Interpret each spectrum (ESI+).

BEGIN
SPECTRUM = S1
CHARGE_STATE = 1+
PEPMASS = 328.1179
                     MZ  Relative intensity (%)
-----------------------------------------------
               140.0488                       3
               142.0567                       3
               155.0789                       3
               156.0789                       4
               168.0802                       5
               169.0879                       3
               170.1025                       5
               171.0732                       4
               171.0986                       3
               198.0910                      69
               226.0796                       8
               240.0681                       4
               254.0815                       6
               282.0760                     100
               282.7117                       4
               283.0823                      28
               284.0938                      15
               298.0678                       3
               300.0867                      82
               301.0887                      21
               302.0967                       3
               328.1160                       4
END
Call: Likely formula C18H17NO5 ([M+H]+, ion C18H18NO5+). RT 189 s.
Assigned peaks: 328.1160: C18H18NO5+ precursor; 300.0867: C16H14NO5+ loss of C2H4; 282.0760: C16H12NO4+ loss of C2H6O; 254.0815: C15H12NO3+ loss of C3H6O2; 198.0910: C13H12NO+; 168.0802: C12H10N+

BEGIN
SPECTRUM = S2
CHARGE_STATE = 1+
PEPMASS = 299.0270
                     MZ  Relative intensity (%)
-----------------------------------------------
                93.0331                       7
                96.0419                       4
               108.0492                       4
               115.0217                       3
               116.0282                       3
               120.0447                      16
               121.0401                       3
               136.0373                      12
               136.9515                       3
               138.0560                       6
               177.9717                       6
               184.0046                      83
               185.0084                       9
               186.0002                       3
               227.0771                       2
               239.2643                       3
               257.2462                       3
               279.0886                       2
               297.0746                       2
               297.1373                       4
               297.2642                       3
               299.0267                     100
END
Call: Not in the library, but it fragments like sulfamethizole (Cc1nnc(NS(=O)(=O)c2ccc(N)cc2)s1) offset by +27.9949 = +CO. (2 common, 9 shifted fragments) So [M+H]+ of C10H10N4O3S2. The scaffold is a hypothesis. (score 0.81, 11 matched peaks). RT 150 s.
Assigned peaks: 299.0267: C10H11N4O3S2+ precursor; 184.0046: C5H4N4O2S+•; 136.0373: C5H4N4O+•; 120.0447: C7H6NO+; 116.0282: C3H6N3S+; 93.0331: C6H5O+

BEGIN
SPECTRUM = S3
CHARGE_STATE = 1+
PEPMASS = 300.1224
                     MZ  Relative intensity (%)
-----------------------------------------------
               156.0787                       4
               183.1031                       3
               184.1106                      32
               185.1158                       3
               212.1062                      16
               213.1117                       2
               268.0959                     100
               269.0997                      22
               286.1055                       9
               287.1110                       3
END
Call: Likely formula C17H17NO4 ([M+H]+, ion C17H18NO4+). Class: Coumarins and derivatives. RT 211 s.
Chance of each structure for C17H17NO4 [M+H]+: 0.20 COC(=O)c1cc2cc3c4c(c2oc1=O)CCCN4CCC3 (in silico); 0.80 not listed
Assigned peaks: 286.1055: C16H16NO4+ loss of CH2; 268.0959: C16H14NO3+ loss of CH4O; 212.1062: C14H14NO+ loss of C3H4O3; 184.1106: C13H14N+

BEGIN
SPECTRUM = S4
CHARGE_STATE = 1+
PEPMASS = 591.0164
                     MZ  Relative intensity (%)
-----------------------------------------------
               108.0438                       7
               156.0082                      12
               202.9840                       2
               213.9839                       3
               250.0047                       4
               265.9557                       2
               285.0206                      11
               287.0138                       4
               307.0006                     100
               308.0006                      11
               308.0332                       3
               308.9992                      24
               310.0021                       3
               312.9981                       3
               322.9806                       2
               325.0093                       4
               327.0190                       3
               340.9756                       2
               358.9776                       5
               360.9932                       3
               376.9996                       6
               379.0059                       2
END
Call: The ion is C20H18Cl2N8NaO4S2+. Class: Benzene and substituted derivatives. RT 152 s.
Assigned peaks: 108.0438: C6H6NO+

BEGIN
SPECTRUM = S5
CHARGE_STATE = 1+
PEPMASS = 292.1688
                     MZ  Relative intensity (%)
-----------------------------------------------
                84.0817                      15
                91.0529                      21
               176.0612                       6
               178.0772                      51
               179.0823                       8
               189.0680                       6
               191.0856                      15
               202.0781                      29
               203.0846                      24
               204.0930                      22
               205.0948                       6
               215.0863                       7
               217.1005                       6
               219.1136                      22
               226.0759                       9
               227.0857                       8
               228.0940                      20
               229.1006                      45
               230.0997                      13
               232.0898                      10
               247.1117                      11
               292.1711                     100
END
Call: Likely formula C20H21NO ([M+H]+, ion C20H22NO+). RT 170 s.
Chance of each structure for C20H21NO [M+H]+: 0.25 CN(C)CCC=C1c2ccccc2C2OC2c2ccccc21; 0.11 CN(C)CCC=C1c2ccccc2CC(=O)c2ccccc21 (in silico); 0.64 not listed
Assigned peaks: 292.1711: C20H22NO+ precursor; 247.1117: C18H15O+ loss of C2H7N; 229.1006: C18H13+ loss of C2H9NO; 228.0940: C18H12+•; 217.1005: C17H13+ loss of C3H9NO; 215.0863: C17H11+ loss of C3H11NO; 204.0930: C16H12+•; 203.0846: C16H11+ loss of C4H11NO; 202.0781: C16H10+•; 191.0856: C15H11+; 178.0772: C14H10+•; 176.0612: C14H8+•; 84.0817: C5H10N+

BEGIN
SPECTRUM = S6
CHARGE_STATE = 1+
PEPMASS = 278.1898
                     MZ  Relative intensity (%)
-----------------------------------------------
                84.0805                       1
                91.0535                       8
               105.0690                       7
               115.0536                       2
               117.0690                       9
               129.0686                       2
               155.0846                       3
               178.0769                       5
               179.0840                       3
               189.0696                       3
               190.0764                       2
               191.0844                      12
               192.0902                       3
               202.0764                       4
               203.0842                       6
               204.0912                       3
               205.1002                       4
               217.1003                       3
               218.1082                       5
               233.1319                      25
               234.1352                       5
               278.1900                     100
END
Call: The ion is C20H24N+. Class: Dibenzocycloheptenes. RT 187 s.
Assigned peaks: 278.1900: C20H24N+ precursor; 233.1319: C18H17+ loss of C2H7N; 218.1082: C17H14+•; 205.1002: C16H13+ loss of C4H11N; 191.0844: C15H11+ loss of C5H13N; 178.0769: C14H10+•; 155.0846: C12H11+; 117.0690: C9H9+; 115.0536: C9H7+; 105.0690: C8H9+; 91.0535: C7H7+; 84.0805: C5H10N+

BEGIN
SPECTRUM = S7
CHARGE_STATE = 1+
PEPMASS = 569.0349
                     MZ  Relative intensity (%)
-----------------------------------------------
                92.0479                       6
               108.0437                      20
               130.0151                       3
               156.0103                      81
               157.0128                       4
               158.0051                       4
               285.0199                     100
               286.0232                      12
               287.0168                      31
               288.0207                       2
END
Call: The ion is C20H19Cl2N8O4S2+. Class: Benzene and substituted derivatives. RT 152 s.
Assigned peaks: 108.0437: C6H6NO+

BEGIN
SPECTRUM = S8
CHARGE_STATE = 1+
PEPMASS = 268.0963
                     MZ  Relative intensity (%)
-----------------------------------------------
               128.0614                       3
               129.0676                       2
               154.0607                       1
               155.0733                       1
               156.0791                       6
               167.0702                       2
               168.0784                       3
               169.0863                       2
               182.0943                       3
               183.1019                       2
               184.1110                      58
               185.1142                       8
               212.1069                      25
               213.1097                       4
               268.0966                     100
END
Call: The ion is C16H14NO3+. Class: Coumarins and derivatives. May be an in-source fragment. RT 230 s.
Assigned peaks: 268.0966: C16H14NO3+ precursor; 212.1069: C14H14NO+ loss of C2O2; 184.1110: C13H14N+ loss of C3O3

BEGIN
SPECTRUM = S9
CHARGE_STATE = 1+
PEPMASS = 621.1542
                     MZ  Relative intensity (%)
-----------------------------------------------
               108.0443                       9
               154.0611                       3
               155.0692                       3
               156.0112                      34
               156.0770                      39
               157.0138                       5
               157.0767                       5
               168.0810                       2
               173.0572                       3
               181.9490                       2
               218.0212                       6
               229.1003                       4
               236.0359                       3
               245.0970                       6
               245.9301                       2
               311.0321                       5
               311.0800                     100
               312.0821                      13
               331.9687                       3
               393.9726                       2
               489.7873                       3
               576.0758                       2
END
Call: The ion is C24H29N8O8S2+. RT 172 s.
Assigned peaks: 157.0767: C10H9N2+; 156.0770: C6H10N3O2+; 156.0112: C6H6NO2S+; 108.0443: C6H6NO+

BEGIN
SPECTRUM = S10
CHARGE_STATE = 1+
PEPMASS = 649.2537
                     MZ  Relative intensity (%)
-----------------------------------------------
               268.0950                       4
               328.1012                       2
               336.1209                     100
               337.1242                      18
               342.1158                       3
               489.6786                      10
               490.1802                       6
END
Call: The ion is C36H38N2NaO8+. RT 232 s.

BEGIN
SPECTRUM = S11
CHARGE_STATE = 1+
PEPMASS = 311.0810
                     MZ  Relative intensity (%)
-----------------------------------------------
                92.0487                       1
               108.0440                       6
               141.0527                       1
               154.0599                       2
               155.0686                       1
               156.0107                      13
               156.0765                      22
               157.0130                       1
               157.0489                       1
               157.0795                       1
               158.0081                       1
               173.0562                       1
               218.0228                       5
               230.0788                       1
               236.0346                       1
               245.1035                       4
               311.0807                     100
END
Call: The ion is C12H15N4O4S+. Class: Benzene and substituted derivatives. RT 172 s.
Assigned peaks: 311.0807: C12H15N4O4S+ precursor; 245.1035: C12H13N4O2+ loss of H2O2S; 218.0228: C6H8N3O4S+ loss of C6H7N; 173.0562: C6H9N2O4+; 156.0765: C6H10N3O2+; 156.0107: C6H6NO2S+; 154.0599: C6H8N3O2+; 108.0440: C6H6NO+; 92.0487: C6H6N+

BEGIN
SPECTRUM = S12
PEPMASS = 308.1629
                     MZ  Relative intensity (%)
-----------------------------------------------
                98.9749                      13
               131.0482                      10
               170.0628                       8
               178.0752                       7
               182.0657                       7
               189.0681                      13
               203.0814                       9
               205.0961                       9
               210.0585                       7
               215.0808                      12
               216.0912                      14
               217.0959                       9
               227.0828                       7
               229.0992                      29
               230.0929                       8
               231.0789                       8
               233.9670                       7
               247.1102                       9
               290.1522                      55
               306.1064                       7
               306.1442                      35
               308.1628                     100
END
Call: Unknown. RT 167 s.

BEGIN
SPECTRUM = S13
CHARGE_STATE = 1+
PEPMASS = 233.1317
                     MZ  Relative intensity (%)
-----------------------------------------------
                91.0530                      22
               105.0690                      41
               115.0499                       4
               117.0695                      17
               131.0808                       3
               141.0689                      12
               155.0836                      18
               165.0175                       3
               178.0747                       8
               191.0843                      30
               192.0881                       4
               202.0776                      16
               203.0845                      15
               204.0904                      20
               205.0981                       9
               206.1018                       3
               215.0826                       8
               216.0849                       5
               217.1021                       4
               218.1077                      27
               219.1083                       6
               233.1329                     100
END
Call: The ion is C18H17+. RT 186 s.
Chance of each structure: 0.11 C=CC=C1c2ccccc2CCc2ccccc21 as [M+H]+; 0.03 OCCC=C1c2ccccc2CCc2ccccc21 as [M+H-H2O]+; 0.86 not listed
Assigned peaks: 233.1329: C18H17+ precursor; 218.1077: C17H14+•; 217.1021: C17H13+ loss of CH4; 203.0845: C16H11+ loss of C2H6; 191.0843: C15H11+ loss of C3H6; 141.0689: C11H9+ loss of C7H8; 117.0695: C9H9+; 105.0690: C8H9+; 91.0530: C7H7+
